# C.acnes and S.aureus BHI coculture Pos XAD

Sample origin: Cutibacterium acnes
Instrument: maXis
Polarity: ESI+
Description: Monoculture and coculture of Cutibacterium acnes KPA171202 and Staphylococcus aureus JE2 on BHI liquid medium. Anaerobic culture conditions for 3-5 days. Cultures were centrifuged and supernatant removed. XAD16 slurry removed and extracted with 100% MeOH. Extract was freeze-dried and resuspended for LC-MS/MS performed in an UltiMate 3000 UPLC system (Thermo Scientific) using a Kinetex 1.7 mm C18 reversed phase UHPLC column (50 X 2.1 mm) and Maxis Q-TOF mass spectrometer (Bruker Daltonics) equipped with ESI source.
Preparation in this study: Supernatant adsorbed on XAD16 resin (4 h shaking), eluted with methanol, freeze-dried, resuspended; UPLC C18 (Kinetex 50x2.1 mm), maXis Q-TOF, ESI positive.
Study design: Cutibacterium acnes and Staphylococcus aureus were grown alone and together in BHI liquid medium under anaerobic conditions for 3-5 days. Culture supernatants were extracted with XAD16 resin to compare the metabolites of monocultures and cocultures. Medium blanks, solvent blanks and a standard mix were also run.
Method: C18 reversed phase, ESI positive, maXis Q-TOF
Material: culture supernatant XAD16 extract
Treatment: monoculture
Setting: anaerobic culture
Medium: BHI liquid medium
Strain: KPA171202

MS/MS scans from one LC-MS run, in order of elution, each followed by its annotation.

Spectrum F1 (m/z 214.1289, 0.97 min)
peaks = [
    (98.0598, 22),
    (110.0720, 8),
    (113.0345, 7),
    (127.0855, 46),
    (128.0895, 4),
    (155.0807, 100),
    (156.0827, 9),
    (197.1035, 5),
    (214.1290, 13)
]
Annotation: Ion formula C8H16N5O2+; adduct and structure open.
Annotated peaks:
- 214.1290 C8H16N5O2+ precursor
- 197.1035 C8H13N4O2+ loss of NH3
- 155.0807 C7H11N2O2+ loss of CH5N3
- 127.0855 C6H11N2O+ loss of C2H5N3O
- 113.0345 C4H5N2O2+ loss of C4H11N3
- 110.0720 C5H8N3+ loss of C3H8N2O2
- 98.0598 C5H8NO+ loss of C3H8N4O

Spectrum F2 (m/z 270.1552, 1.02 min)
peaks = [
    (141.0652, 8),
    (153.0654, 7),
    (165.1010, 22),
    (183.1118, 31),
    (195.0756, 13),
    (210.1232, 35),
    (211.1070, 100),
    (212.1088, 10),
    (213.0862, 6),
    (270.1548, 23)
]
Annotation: Ion C11H20N5O3+, likely [M+H]+ of C11H19N5O3; structure open.
Ranked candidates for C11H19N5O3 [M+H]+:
- N=C(N)NCCCC1NC(=O)C2CC(O)CN2C1=O (in silico): 0.20
- something else: 0.80
Annotated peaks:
- 270.1548 C11H20N5O3+ precursor
- 211.1070 C10H15N2O3+ loss of CH5N3
- 210.1232 C10H16N3O2+ loss of CH4N2O
- 195.0756 C9H11N2O3+ loss of C2H9N3
- 183.1118 C9H15N2O2+ loss of C2H5N3O
- 165.1010 C9H13N2O+ loss of C2H7N3O2
- 153.0654 C7H9N2O2+ loss of C4H11N3O
- 141.0652 C6H9N2O2+ loss of C5H11N3O

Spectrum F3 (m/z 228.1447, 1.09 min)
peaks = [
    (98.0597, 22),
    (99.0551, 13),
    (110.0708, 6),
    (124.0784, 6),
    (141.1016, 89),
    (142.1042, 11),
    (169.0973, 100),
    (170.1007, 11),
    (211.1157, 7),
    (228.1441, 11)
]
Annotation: Ion C9H18N5O2+, likely [M+H]+ of C9H17N5O2; structure open.
Ranked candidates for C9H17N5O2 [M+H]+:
- CC1NC(=O)C(CCCNC(=N)N)NC1=O (in silico): 0.15
- something else: 0.85
Annotated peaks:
- 228.1441 C9H18N5O2+ precursor
- 169.0973 C8H13N2O2+ loss of CH5N3
- 141.1016 C7H13N2O+ loss of C2H5N3O
- 110.0708 C5H8N3+ loss of C4H10N2O2
- 99.0551 C4H7N2O+ loss of C5H11N3O
- 98.0597 C5H8NO+ loss of C4H10N4O

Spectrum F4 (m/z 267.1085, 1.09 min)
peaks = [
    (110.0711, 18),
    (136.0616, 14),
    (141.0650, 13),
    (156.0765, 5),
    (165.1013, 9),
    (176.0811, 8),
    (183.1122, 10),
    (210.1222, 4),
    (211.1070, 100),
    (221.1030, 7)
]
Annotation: Ion C11H15N4O4+, likely [M+H]+ of C11H14N4O4; structure open.
Ranked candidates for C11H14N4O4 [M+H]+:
- O=C1CCC(C(=O)NC(Cc2cnc[nH]2)C(=O)O)N1: 0.22
- something else: 0.78
Annotated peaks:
- 221.1030 C10H13N4O2+ loss of CH2O2
- 211.1070 C10H15N2O3+ loss of CN2O
- 183.1122 C9H15N2O2+ loss of C2N2O2
- 176.0811 C9H10N3O+ loss of C2H5NO3
- 165.1013 C9H13N2O+ loss of C2H2N2O3
- 156.0765 C6H10N3O2+ loss of C5H5NO2
- 141.0650 C6H9N2O2+ loss of C5H6N2O2
- 110.0711 C5H8N3+ loss of C6H7NO4

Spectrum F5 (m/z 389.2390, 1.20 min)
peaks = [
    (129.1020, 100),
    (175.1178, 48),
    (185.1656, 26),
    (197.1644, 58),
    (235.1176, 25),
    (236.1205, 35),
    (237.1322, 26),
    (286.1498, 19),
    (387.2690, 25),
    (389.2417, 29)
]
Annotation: Ion C17H33N4O6+, likely [M+H]+ of C17H32N4O6; structure open. Likely class: Polypeptides.
Annotated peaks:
- 389.2417 C17H33N4O6+ precursor
- 237.1322 C10H21O6+ loss of C7H12N4
- 235.1176 C10H19O6+ loss of C7H14N4
- 197.1644 C11H21N2O+ loss of C6H12N2O5
- 185.1656 C10H21N2O+
- 175.1178 C6H15N4O2+
- 129.1020 C6H13N2O+
